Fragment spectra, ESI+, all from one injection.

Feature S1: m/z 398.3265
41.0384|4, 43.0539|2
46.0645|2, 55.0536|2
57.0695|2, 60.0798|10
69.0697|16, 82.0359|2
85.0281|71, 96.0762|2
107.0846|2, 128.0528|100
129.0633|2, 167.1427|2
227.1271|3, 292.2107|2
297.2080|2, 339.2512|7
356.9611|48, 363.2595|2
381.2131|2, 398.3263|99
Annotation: CAR 16:1, C23H43NO4, [M+H]+; acylcarnitine by its class-specific fragments.
Peak assignments: 398.3263 = precursor; 85.0281 = C4H5O2+; 69.0697 = C5H9+; 60.0798 = C3H10N+; 41.0384 = C3H5+

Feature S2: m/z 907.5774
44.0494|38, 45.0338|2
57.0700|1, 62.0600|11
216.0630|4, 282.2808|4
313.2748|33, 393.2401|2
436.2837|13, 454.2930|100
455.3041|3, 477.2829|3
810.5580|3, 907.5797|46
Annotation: Ion formula C42H89N2O14P2+; adduct and structure open. Class: Glycerophospholipids. (p = 1.00).
Peak assignments: 907.5797 = precursor; 454.2930 = C21H45NO7P+; 436.2837 = C28H38NO3+; 216.0630 = C5H15NO6P+; 62.0600 = C2H8NO+; 44.0494 = C2H6N+

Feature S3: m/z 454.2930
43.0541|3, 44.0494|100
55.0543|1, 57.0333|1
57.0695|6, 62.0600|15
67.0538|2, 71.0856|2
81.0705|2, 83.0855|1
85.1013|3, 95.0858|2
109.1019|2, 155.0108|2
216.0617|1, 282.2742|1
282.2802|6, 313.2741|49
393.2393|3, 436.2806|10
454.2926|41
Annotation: Level 3: LPE 16:0 | C21H44NO7P | [M+H]+.
Peak assignments: 454.2926 = precursor; 313.2741 = C19H37O3+; 62.0600 = C2H8NO+; 57.0695 = C4H9+; 44.0494 = C2H6N+

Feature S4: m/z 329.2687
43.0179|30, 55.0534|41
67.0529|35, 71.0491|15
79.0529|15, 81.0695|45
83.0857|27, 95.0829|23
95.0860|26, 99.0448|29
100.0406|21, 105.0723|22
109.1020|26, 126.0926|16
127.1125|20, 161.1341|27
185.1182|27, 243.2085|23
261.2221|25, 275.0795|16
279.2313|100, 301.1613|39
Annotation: Ion formula C19H37O4+; adduct and structure open. (p = 0.96).
Peak assignments: 279.2313 = C18H31O2+ loss of CH6O2; 261.2221 = C18H29O+ loss of CH8O3; 127.1125 = C8H15O+; 109.1020 = C8H13+; 99.0448 = C5H7O2+; 95.0860 = C7H11+; 83.0857 = C6H11+; 81.0695 = C6H9+; 71.0491 = C4H7O+; 55.0534 = C4H7+; 43.0179 = C2H3O+

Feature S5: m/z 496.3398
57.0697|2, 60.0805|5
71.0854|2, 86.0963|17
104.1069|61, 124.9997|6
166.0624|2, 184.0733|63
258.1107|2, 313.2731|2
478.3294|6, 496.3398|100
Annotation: lysophosphatidylcholine; LPC 16:0; C24H50NO7P; [M+H]+.
Peak assignments: 496.3398 = precursor; 478.3294 = C24H49NO6P+ loss of H2O; 184.0733 = C5H15NO4P+; 124.9997 = C2H6O4P+; 104.1069 = C5H14NO+; 86.0963 = C5H12N+; 60.0805 = C3H10N+

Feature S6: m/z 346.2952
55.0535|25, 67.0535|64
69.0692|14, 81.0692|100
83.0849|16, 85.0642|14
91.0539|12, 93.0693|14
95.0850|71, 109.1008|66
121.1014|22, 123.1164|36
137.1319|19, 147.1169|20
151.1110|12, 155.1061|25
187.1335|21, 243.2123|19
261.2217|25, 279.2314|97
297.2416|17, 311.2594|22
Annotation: Ion C19H40NO4+, likely [M+NH4]+ of C19H36O4; structure open. (p = 0.92).
Peak assignments: 297.2416 = C18H33O3+ loss of CH7NO; 279.2314 = C18H31O2+ loss of CH9NO2; 261.2217 = C18H29O+ loss of CH11NO3; 187.1335 = C10H19O3+; 155.1061 = C9H15O2+; 151.1110 = C10H15O+; 147.1169 = C11H15+; 137.1319 = C10H17+; 123.1164 = C9H15+; 121.1014 = C9H13+; 109.1008 = C8H13+; 95.0850 = C7H11+; 93.0693 = C7H9+; 91.0539 = C7H7+; 85.0642 = C5H9O+; 83.0849 = C6H11+; 81.0692 = C6H9+; 69.0692 = C5H9+; 67.0535 = C5H7+; 55.0535 = C4H7+

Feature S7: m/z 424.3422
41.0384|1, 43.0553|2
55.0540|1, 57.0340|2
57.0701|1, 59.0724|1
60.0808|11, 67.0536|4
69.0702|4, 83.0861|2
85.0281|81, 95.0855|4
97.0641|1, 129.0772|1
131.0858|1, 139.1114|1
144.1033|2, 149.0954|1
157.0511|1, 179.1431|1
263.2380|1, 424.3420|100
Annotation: Ion formula C25H46NO4+; adduct and structure open. Class: Fatty Acyls. (p = 1.00).
Peak assignments: 424.3420 = precursor; 95.0855 = C7H11+; 85.0281 = C4H5O2+; 69.0702 = C5H9+; 67.0536 = C5H7+; 60.0808 = C3H10N+

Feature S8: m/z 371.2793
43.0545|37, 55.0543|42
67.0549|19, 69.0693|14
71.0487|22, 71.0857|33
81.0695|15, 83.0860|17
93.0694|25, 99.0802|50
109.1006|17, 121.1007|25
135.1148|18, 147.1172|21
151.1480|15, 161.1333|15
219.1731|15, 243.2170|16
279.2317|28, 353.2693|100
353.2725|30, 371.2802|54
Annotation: Best ion formula, uncertain: C21H39O5+. (p = 0.88).
Peak assignments: 371.2802 = precursor; 353.2693 = C21H37O4+ loss of H2O; 279.2317 = C18H31O2+ loss of C3H8O3; 161.1333 = C12H17+; 151.1480 = C11H19+; 147.1172 = C11H15+; 121.1007 = C9H13+; 109.1006 = C8H13+; 99.0802 = C6H11O+; 93.0694 = C7H9+; 83.0860 = C6H11+; 81.0695 = C6H9+; 71.0857 = C5H11+; 71.0487 = C4H7O+; 69.0693 = C5H9+; 67.0549 = C5H7+; 55.0543 = C4H7+; 43.0545 = C3H7+

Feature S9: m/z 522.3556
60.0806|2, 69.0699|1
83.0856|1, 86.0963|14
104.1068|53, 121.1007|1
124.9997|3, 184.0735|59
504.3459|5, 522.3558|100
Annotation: [M+H]+ of LPC 18:1, C26H52NO7P (rule-based lipid annotation).
Peak assignments: 522.3558 = precursor; 504.3459 = C26H51NO6P+ loss of H2O; 184.0735 = C5H15NO4P+; 124.9997 = C2H6O4P+; 104.1068 = C5H14NO+; 86.0963 = C5H12N+

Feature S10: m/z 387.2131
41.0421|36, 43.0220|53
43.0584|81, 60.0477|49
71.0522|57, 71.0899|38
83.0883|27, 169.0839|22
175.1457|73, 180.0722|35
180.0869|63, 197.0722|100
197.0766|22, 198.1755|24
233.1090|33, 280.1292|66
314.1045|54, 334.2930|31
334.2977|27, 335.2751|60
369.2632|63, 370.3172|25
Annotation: No confident match or formula.

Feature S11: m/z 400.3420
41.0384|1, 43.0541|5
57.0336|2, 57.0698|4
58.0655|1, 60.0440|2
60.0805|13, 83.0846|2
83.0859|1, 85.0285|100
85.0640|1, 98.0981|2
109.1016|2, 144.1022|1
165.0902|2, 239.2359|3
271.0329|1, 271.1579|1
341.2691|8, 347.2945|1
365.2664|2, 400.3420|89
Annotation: Ion formula C23H46NO4+; adduct and structure open. (p = 1.00).
Peak assignments: 400.3420 = precursor; 341.2691 = C20H37O4+ loss of C3H9N; 85.0285 = C4H5O2+; 60.0805 = C3H10N+; 43.0541 = C3H7+

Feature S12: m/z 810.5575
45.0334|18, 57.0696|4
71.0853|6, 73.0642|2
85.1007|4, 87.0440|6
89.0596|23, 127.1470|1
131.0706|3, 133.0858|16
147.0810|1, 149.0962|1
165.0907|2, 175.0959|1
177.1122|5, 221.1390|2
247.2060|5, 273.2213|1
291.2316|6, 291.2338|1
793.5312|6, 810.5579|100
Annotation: Ion C41H80NO14+, likely [M+NH4]+ of C41H76O14; structure open. Class: Phenol ethers. (p = 0.91).
Peak assignments: 810.5579 = precursor; 793.5312 = C41H77O14+ loss of NH3; 291.2316 = C19H31O2+; 273.2213 = C19H29O+; 247.2060 = C17H27O+; 221.1390 = C10H21O5+; 177.1122 = C8H17O4+; 175.0959 = C8H15O4+; 165.0907 = C10H13O2+; 149.0962 = C10H13O+; 147.0810 = C10H11O+; 133.0858 = C6H13O3+; 131.0706 = C6H11O3+; 89.0596 = C4H9O2+; 87.0440 = C4H7O2+; 85.1007 = C6H13+; 73.0642 = C4H9O+; 71.0853 = C5H11+; 57.0696 = C4H9+; 45.0334 = C2H5O+
Chance of each structure for C41H76O14 [M+NH4]+: CCCCCCCCCc1ccc(OCCOCCOCCOCCOCCOCCOCCOCCOCCOCCOCCOCCOCCO)cc1, p=0.46; CCCCCCC(C)(C)c1ccc(OCCOCCOCCOCCOCCOCCOCCOCCOCCOCCOCCOCCOCCO)cc1, p=0.07; CCC(C)CCC(CC)c1ccc(OCCOCCOCCOCCOCCOCCOCCOCCOCCOCCOCCOCCOCCO)cc1, p=0.05; CCCCCC(C)(CC)c1ccc(OCCOCCOCCOCCOCCOCCOCCOCCOCCOCCOCCOCCOCCO)cc1, p=0.04; none of these, p=0.38

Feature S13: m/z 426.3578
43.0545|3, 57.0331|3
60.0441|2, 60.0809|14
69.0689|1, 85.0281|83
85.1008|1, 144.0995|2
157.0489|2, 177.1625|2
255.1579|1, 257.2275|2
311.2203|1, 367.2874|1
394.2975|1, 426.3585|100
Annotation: Ion formula C25H48NO4+; adduct and structure open. Class: Fatty Acyls. (p = 1.00).
Peak assignments: 426.3585 = precursor; 85.0281 = C4H5O2+; 60.0809 = C3H10N+

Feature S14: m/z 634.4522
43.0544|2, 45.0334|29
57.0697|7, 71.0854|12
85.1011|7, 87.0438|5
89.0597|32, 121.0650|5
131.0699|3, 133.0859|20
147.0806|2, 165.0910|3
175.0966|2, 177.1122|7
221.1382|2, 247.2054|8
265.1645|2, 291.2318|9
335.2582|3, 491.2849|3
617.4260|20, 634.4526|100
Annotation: [M+NH4]+ of C33H60O10. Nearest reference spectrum Nonoxynol-9, c1cc(OCCOCCOCCOCCOCCOCCOCCOCCOCCO)ccc1CCCCCCCCC; the fit is partial, so an isomer is as likely.
Peak assignments: 634.4526 = precursor; 617.4260 = C33H61O10+ loss of NH3; 491.2849 = C24H43O10+; 335.2582 = C21H35O3+; 291.2318 = C19H31O2+; 247.2054 = C17H27O+; 221.1382 = C10H21O5+; 177.1122 = C8H17O4+; 175.0966 = C8H15O4+; 165.0910 = C10H13O2+; 147.0806 = C10H11O+; 133.0859 = C6H13O3+; 131.0699 = C6H11O3+; 121.0650 = C8H9O+; 89.0597 = C4H9O2+; 87.0438 = C4H7O2+; 85.1011 = C6H13+; 71.0854 = C5H11+; 57.0697 = C4H9+

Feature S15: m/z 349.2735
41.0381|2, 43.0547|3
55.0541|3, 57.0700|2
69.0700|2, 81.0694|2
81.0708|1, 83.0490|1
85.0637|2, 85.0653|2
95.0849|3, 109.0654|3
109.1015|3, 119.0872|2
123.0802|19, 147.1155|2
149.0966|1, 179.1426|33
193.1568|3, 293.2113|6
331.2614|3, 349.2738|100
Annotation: Ion formula C22H37O3+; adduct and structure open. (p = 1.00).
Peak assignments: 349.2738 = precursor; 293.2113 = C18H29O3+ loss of C4H8; 179.1426 = C12H19O+; 149.0966 = C10H13O+; 123.0802 = C8H11O+; 109.1015 = C8H13+; 109.0654 = C7H9O+; 95.0849 = C7H11+; 85.0653 = C5H9O+; 81.0708 = C6H9+; 81.0694 = C6H9+; 69.0700 = C5H9+; 57.0700 = C4H9+; 55.0541 = C4H7+; 43.0547 = C3H7+; 41.0381 = C3H5+

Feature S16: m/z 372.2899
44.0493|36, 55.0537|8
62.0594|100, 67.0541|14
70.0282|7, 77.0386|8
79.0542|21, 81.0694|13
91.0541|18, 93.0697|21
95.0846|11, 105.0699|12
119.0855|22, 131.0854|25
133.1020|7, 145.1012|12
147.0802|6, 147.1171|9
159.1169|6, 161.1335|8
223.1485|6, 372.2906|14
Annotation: N-acylethanolamine; NAE 22:6; C24H37NO2; [M+H]+.
Peak assignments: 372.2906 = precursor; 159.1169 = C12H15+; 147.1171 = C11H15+; 147.0802 = C10H11O+; 145.1012 = C11H13+; 133.1020 = C10H13+; 131.0854 = C10H11+; 119.0855 = C9H11+; 105.0699 = C8H9+; 95.0846 = C7H11+; 93.0697 = C7H9+; 91.0541 = C7H7+; 81.0694 = C6H9+; 79.0542 = C6H7+; 77.0386 = C6H5+; 70.0282 = C3H4NO+; 67.0541 = C5H7+; 62.0594 = C2H8NO+; 55.0537 = C4H7+; 44.0493 = C2H6N+

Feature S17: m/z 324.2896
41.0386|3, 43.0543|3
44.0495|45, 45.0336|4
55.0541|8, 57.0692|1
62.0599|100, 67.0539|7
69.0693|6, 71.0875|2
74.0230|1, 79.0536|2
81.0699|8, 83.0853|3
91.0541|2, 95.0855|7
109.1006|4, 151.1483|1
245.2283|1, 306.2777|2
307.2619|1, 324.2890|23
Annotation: Lipid: NAE 18:2 (C20H37NO2, [M+H]+).
Peak assignments: 324.2890 = precursor; 95.0855 = C7H11+; 81.0699 = C6H9+; 69.0693 = C5H9+; 67.0539 = C5H7+; 62.0599 = C2H8NO+; 55.0541 = C4H7+; 44.0495 = C2H6N+

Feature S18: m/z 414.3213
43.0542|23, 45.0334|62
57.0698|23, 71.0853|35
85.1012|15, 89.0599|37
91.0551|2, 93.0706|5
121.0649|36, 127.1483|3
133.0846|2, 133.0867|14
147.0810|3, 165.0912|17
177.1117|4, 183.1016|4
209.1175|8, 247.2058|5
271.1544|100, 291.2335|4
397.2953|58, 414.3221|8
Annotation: Ion C23H44NO5+, likely [M+NH4]+ of C23H40O5; structure open. (p = 0.92).
Peak assignments: 414.3221 = precursor; 397.2953 = C23H41O5+ loss of NH3; 271.1544 = C14H23O5+; 209.1175 = C12H17O3+; 183.1016 = C10H15O3+; 165.0912 = C10H13O2+; 121.0649 = C8H9O+; 93.0706 = C7H9+; 85.1012 = C6H13+; 71.0853 = C5H11+; 57.0698 = C4H9+; 45.0334 = C2H5O+; 43.0542 = C3H7+
Chance of each structure for C23H40O5 [M+NH4]+: CCCCCCC(C)(C)c1ccc(OCCOCCOCCOCCO)cc1, p=0.30; none of these, p=0.70

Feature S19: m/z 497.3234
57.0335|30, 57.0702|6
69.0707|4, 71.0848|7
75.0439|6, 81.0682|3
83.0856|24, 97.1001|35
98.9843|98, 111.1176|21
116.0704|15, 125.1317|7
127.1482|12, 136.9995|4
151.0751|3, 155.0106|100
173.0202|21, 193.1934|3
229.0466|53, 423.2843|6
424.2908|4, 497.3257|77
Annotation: Lipid LPG O-18:1 (C24H49O8P, [M+H]+); chains and positions are not fixed. (p = 0.92).
Peak assignments: 497.3257 = precursor; 229.0466 = C6H14O7P+; 173.0202 = C3H10O6P+; 155.0106 = C3H8O5P+; 127.1482 = C9H19+; 125.1317 = C9H17+; 111.1176 = C8H15+; 98.9843 = H4O4P+; 83.0856 = C6H11+; 75.0439 = C3H7O2+; 71.0848 = C5H11+; 69.0707 = C5H9+; 57.0702 = C4H9+; 57.0335 = C3H5O+

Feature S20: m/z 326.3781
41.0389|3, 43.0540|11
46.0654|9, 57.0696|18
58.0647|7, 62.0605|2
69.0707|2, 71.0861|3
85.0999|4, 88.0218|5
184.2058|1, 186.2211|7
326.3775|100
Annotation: Ion formula C22H48N+; adduct and structure open. (p = 1.00).
Peak assignments: 326.3775 = precursor; 186.2211 = C12H28N+; 184.2058 = C12H26N+; 71.0861 = C5H11+; 69.0707 = C5H9+; 58.0647 = C3H8N+; 57.0696 = C4H9+; 46.0654 = C2H8N+; 43.0540 = C3H7+; 41.0389 = C3H5+

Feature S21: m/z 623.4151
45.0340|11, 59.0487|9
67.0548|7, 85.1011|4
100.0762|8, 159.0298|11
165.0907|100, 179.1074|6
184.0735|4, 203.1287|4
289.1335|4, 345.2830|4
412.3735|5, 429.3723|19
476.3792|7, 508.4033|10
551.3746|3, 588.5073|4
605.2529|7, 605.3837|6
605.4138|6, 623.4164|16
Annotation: Ion formula C35H59O9+; adduct and structure open. This ion alone may not settle the call. (p = 0.97).
Peak assignments: 623.4164 = precursor; 429.3723 = C29H49O2+; 203.1287 = C10H19O4+; 179.1074 = C11H15O2+; 165.0907 = C10H13O2+; 85.1011 = C6H13+; 67.0548 = C5H7+; 59.0487 = C3H7O+; 45.0340 = C2H5O+

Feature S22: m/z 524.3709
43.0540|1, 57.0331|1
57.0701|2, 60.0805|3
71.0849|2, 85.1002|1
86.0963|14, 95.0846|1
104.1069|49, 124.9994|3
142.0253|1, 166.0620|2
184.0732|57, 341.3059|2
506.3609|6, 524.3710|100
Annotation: [M+H]+ of LPC 18:0, C26H54NO7P (rule-based lipid annotation).
Peak assignments: 524.3710 = precursor; 506.3609 = C26H53NO6P+ loss of H2O; 184.0732 = C5H15NO4P+; 124.9994 = C2H6O4P+; 104.1069 = C5H14NO+; 86.0963 = C5H12N+; 60.0805 = C3H10N+

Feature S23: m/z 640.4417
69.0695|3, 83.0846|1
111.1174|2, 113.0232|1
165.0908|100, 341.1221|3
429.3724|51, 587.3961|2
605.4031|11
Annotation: Ion C35H62NO9+, likely [M+NH4]+ of C35H58O9; structure open. Class: Prenol lipids. (p = 0.99).
Peak assignments: 605.4031 = C35H57O8+ loss of H2O + NH3; 429.3724 = C29H49O2+; 165.0908 = C10H13O2+

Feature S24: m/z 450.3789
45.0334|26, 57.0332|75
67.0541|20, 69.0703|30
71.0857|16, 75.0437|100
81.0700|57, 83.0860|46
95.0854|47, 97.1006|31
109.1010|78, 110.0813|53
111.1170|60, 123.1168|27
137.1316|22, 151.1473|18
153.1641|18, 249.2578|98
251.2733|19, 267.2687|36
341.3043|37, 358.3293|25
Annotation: Ion C24H52NO6+, likely [M+NH4]+ of C24H48O6; structure open. (p = 0.94).
Peak assignments: 341.3043 = C21H41O3+; 153.1641 = C11H21+; 151.1473 = C11H19+; 137.1316 = C10H17+; 123.1168 = C9H15+; 111.1170 = C8H15+; 109.1010 = C8H13+; 97.1006 = C7H13+; 95.0854 = C7H11+; 83.0860 = C6H11+; 81.0700 = C6H9+; 75.0437 = C3H7O2+; 71.0857 = C5H11+; 69.0703 = C5H9+; 67.0541 = C5H7+; 57.0332 = C3H5O+; 45.0334 = C2H5O+

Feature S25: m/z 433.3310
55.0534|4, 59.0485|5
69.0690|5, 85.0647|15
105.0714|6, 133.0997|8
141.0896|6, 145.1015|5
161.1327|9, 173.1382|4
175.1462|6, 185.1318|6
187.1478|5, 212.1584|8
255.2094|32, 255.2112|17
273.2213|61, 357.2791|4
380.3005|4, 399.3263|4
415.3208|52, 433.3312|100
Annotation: Ion C27H45O4+, likely [M+H]+ of C27H44O4; structure open. (p = 0.91).
Peak assignments: 433.3312 = precursor; 415.3208 = C27H43O3+ loss of H2O; 357.2791 = C24H37O2+ loss of C3H8O2; 273.2213 = C19H29O+; 255.2112 = C19H27+; 187.1478 = C14H19+; 185.1318 = C14H17+; 161.1327 = C12H17+; 145.1015 = C11H13+; 85.0647 = C5H9O+; 69.0690 = C5H9+; 59.0485 = C3H7O+; 55.0534 = C4H7+
